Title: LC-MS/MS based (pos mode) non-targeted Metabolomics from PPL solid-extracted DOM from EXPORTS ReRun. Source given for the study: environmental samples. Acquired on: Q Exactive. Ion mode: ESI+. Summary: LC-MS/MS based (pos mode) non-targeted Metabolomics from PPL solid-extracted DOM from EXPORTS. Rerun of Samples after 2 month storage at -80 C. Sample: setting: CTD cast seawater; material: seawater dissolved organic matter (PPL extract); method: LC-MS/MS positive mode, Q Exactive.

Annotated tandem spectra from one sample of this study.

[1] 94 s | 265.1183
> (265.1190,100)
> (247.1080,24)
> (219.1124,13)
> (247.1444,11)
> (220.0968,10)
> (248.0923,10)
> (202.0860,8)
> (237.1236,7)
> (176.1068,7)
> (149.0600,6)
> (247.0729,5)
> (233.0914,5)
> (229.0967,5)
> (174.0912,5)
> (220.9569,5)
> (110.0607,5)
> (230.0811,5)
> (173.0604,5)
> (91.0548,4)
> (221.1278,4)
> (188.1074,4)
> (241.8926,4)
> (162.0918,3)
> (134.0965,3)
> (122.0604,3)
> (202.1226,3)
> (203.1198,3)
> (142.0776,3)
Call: Ion formula C13H17N2O4+; adduct and structure open.
Peak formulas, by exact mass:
- 265.1190: precursor
- 248.0923: C13H14NO4+ (NH3 lost)
- 247.1080: C13H15N2O3+ (H2O lost)
- 237.1236: C12H17N2O3+ (CO lost)
- 230.0811: C13H12NO3+ (H2O + NH3 lost)
- 220.0968: C12H14NO3+ (CH3NO lost)
- 202.0860: C12H12NO2+ (CH5NO2 lost)
- 188.1074: C12H14NO+ (CH3NO3 lost)
- 176.1068: C11H14NO+ (C2H3NO3 lost)
- 174.0912: C11H12NO+ (C2H5NO3 lost)
- 173.0604: C11H9O2+ (C2H8N2O2 lost)
- 162.0918: C10H12NO+ (C3H5NO3 lost)
- 149.0600: C9H9O2+ (C4H8N2O2 lost)
- 142.0776: C11H10+•
- 134.0965: C9H12N+ (C4H5NO4 lost)
- 122.0604: C7H8NO+ (C6H9NO3 lost)
- 110.0607: C6H8NO+ (C7H9NO3 lost)
- 91.0548: C7H7+ (C6H10N2O4 lost)

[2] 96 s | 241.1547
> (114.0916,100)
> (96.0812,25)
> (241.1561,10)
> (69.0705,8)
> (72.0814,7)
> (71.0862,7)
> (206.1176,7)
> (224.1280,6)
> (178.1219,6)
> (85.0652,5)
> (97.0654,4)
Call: Ion formula C12H21N2O3+; adduct and structure open.
Peak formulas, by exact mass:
- 241.1561: precursor
- 224.1280: C12H18NO3+ (NH3 lost)
- 206.1176: C12H16NO2+ (H2O + NH3 lost)
- 114.0916: C6H12NO+ (C6H9NO2 lost)
- 97.0654: C6H9O+ (C6H12N2O2 lost)
- 96.0812: C6H10N+ (C6H11NO3 lost)
- 85.0652: C5H9O+ (C7H12N2O2 lost)
- 72.0814: C4H10N+ (C8H11NO3 lost)
- 71.0862: C5H11+ (C7H10N2O3 lost)
- 69.0705: C5H9+ (C7H12N2O3 lost)

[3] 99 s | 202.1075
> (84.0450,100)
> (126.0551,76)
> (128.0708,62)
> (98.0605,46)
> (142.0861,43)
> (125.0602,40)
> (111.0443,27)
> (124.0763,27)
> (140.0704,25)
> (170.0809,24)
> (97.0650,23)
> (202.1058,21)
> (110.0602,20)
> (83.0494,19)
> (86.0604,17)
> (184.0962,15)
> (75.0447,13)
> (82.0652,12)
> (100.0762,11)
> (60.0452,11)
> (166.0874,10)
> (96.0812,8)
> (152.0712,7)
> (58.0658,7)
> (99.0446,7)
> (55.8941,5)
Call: Ion formula C9H16NO4+; adduct and structure open.
Peak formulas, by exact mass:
- 202.1058: precursor
- 170.0809: C8H12NO3+ (CH4O lost)
- 166.0874: C9H12NO2+ (2 H2O lost)
- 152.0712: C8H10NO2+ (CH6O2 lost)
- 142.0861: C7H12NO2+ (C2H4O2 lost)
- 140.0704: C7H10NO2+ (C2H6O2 lost)
- 128.0708: C6H10NO2+ (C3H6O2 lost)
- 126.0551: C6H8NO2+ (C3H8O2 lost)
- 125.0602: C7H9O2+ (C2H7NO2 lost)
- 124.0763: C7H10NO+ (C2H6O3 lost)
- 111.0443: C6H7O2+ (C3H9NO2 lost)
- 110.0602: C6H8NO+ (C3H8O3 lost)
- 100.0762: C5H10NO+ (C4H6O3 lost)
- 99.0446: C5H7O2+ (C4H9NO2 lost)
- 98.0605: C5H8NO+ (C4H8O3 lost)
- 97.0650: C6H9O+ (C3H7NO3 lost)
- 96.0812: C6H10N+ (C3H6O4 lost)
- 86.0604: C4H8NO+ (C5H8O3 lost)
- 84.0450: C4H6NO+ (C5H10O3 lost)
- 83.0494: C5H7O+ (C4H9NO3 lost)
- 82.0652: C5H8N+ (C4H8O4 lost)
- 75.0447: C3H7O2+ (C6H9NO2 lost)
- 60.0452: C2H6NO+ (C7H10O3 lost)
- 58.0658: C3H8N+ (C6H8O4 lost)

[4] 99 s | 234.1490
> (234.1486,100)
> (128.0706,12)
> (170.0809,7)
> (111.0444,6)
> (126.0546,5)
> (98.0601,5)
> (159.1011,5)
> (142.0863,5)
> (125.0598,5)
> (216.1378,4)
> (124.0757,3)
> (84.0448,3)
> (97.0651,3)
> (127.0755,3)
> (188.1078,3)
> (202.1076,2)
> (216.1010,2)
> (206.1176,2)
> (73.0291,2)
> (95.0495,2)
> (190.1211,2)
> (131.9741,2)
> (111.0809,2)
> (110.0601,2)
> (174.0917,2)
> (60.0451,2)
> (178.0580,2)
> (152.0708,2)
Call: Ion formula C14H20NO2+; adduct and structure open.
Peak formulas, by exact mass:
- 234.1486: precursor
- 206.1176: C12H16NO2+ (C2H4 lost)
- 188.1078: C12H14NO+ (C2H6O lost)
- 174.0917: C11H12NO+ (C3H8O lost)
- 152.0708: C8H10NO2+ (C6H10 lost)
- 142.0863: C7H12NO2+ (C7H8 lost)
- 128.0706: C6H10NO2+ (C8H10 lost)
- 127.0755: C7H11O2+ (C7H9N lost)
- 126.0546: C6H8NO2+ (C8H12 lost)
- 125.0598: C7H9O2+ (C7H11N lost)
- 124.0757: C7H10NO+ (C7H10O lost)
- 111.0809: C7H11O+ (C7H9NO lost)
- 111.0444: C6H7O2+ (C8H13N lost)
- 110.0601: C6H8NO+ (C8H12O lost)
- 98.0601: C5H8NO+ (C9H12O lost)
- 97.0651: C6H9O+ (C8H11NO lost)
- 95.0495: C6H7O+ (C8H13NO lost)
- 84.0448: C4H6NO+ (C10H14O lost)
- 73.0291: C3H5O2+ (C11H15N lost)
- 60.0451: C2H6NO+ (C12H14O lost)

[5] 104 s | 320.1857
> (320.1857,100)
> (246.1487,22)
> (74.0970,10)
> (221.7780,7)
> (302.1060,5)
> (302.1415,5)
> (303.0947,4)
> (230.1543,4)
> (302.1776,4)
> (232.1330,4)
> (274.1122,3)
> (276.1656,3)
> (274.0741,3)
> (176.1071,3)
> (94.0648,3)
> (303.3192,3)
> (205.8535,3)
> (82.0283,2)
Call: Ion formula C18H26NO4+; adduct and structure open.
Peak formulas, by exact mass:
- 320.1857: precursor
- 246.1487: C15H20NO2+ (C3H6O2 lost)
- 232.1330: C14H18NO2+ (C4H8O2 lost)
- 230.1543: C15H20NO+ (C3H6O3 lost)
- 176.1071: C11H14NO+ (C7H12O3 lost)
- 94.0648: C6H8N+
- 82.0283: C4H4NO+
- 74.0970: C4H12N+

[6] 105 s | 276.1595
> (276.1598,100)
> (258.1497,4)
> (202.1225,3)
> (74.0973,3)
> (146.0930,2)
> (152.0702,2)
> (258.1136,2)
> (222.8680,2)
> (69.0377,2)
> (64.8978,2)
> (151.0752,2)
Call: Ion formula C16H22NO3+; adduct and structure open.
Candidates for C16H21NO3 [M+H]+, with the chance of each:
- 4-(6-methoxy-2,4,5-trimethylindol-1-yl)butanoic acid, COc1cc2c(cc(C)n2CCCC(=O)O)c(C)c1C 0.14
- Annotine, CC12CC34C5CCCN3CC=CC4(O)C1CC5OC2=O 0.08
- none of these 0.78
Peak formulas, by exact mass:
- 276.1598: precursor
- 258.1497: C16H20NO2+ (H2O lost)
- 202.1225: C13H16NO+ (C3H6O2 lost)
- 152.0702: C8H10NO2+ (C8H12O lost)
- 151.0752: C9H11O2+ (C7H11NO lost)
- 74.0973: C4H12N+

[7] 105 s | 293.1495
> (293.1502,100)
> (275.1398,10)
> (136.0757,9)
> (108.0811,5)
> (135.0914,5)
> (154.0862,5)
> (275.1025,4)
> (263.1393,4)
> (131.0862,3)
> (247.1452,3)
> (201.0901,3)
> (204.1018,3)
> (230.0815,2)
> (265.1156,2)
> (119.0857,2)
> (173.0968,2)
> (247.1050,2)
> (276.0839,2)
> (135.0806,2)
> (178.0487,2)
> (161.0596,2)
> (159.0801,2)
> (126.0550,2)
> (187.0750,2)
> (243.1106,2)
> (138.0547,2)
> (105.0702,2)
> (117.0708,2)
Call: Ion formula C15H21N2O4+; adduct and structure open.
Peak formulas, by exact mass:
- 293.1502: precursor
- 275.1398: C15H19N2O3+ (H2O lost)
- 263.1393: C14H19N2O3+ (CH2O lost)
- 247.1452: C14H19N2O2+ (CH2O2 lost)
- 230.0815: C13H12NO3+ (C2H9NO lost)
- 204.1018: C12H14NO2+ (C3H7NO2 lost)
- 187.0750: C12H11O2+ (C3H10N2O2 lost)
- 173.0968: C12H13O+ (C3H8N2O3 lost)
- 161.0596: C10H9O2+ (C5H12N2O2 lost)
- 159.0801: C11H11O+ (C4H10N2O3 lost)
- 154.0862: C8H12NO2+ (C7H9NO2 lost)
- 138.0547: C7H8NO2+ (C8H13NO2 lost)
- 136.0757: C8H10NO+ (C7H11NO3 lost)
- 135.0914: C8H11N2+ (C7H10O4 lost)
- 135.0806: C9H11O+ (C6H10N2O3 lost)
- 131.0862: C10H11+ (C5H10N2O4 lost)
- 126.0550: C6H8NO2+ (C9H13NO2 lost)
- 119.0857: C9H11+ (C6H10N2O4 lost)
- 117.0708: C9H9+ (C6H12N2O4 lost)
- 108.0811: C7H10N+ (C8H11NO4 lost)
- 105.0702: C8H9+ (C7H12N2O4 lost)

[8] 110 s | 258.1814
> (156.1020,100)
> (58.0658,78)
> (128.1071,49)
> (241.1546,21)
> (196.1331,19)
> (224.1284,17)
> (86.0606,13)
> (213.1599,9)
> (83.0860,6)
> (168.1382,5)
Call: Ion formula C12H24N3O3+; adduct and structure open. Class: Carboxylic acids and derivatives.
Peak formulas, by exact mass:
- 241.1546: C12H21N2O3+ (NH3 lost)
- 213.1599: C11H21N2O2+ (CH3NO lost)
- 196.1331: C11H18NO2+ (CH6N2O lost)
- 168.1382: C10H18NO+ (C2H6N2O2 lost)
- 156.1020: C8H14NO2+ (C4H10N2O lost)
- 128.1071: C7H14NO+ (C5H10N2O2 lost)
- 86.0606: C4H8NO+ (C8H16N2O2 lost)
- 83.0860: C6H11+ (C6H13N3O3 lost)
- 58.0658: C3H8N+

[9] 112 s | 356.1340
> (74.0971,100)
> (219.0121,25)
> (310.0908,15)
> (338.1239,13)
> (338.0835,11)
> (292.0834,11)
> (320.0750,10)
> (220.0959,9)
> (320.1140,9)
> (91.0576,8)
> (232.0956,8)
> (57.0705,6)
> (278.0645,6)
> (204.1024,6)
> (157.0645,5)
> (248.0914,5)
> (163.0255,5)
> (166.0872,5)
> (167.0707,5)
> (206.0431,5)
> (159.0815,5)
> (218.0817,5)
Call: Ion formula C16H22NO8+; adduct and structure open.
Peak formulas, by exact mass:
- 338.1239: C16H20NO7+ (H2O lost)
- 320.1140: C16H18NO6+ (2 H2O lost)
- 292.0834: C14H14NO6+ (C2H8O2 lost)
- 218.0817: C12H12NO3+ (C4H10O5 lost)
- 204.1024: C12H14NO2+ (C4H8O6 lost)
- 167.0707: C9H11O3+ (C7H11NO5 lost)
- 166.0872: C9H12NO2+ (C7H10O6 lost)
- 159.0815: C11H11O+ (C5H11NO7 lost)
- 157.0645: C11H9O+ (C5H13NO7 lost)
- 74.0971: C4H12N+
- 57.0705: C4H9+

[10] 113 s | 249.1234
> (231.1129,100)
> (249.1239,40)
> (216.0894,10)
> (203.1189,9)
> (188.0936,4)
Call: Ion formula C13H17N2O3+; adduct and structure open.
Peak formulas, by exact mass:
- 249.1239: precursor
- 231.1129: C13H15N2O2+ (H2O lost)
- 203.1189: C12H15N2O+ (CH2O2 lost)

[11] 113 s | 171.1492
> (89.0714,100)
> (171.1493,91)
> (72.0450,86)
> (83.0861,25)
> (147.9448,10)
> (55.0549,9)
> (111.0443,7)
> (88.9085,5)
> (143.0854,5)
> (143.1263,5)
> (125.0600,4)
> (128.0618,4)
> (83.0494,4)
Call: Likely formula C9H18N2O ([M+H]+, ion C9H19N2O+).
Candidates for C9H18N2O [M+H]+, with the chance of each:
- 3-Cyclohexyl-1,1-dimethylurea, CN(C)C(=O)NC1CCCCC1 0.35
- none of these 0.65
Peak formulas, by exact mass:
- 171.1493: precursor
- 89.0714: C3H9N2O+ (C6H10 lost)
- 83.0861: C6H11+ (C3H8N2O lost)
- 83.0494: C5H7O+ (C4H12N2 lost)
- 72.0450: C3H6NO+ (C6H13N lost)
- 55.0549: C4H7+ (C5H12N2O lost)

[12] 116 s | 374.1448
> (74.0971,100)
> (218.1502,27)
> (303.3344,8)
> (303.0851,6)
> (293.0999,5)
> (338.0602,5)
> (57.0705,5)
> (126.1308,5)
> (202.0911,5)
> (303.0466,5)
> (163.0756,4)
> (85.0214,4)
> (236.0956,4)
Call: Ion formula C16H24NO9+; adduct and structure open. Another ion of the same compound would help confirm this.
Peak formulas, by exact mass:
- 163.0756: C10H11O2+
- 74.0971: C4H12N+
- 57.0705: C4H9+
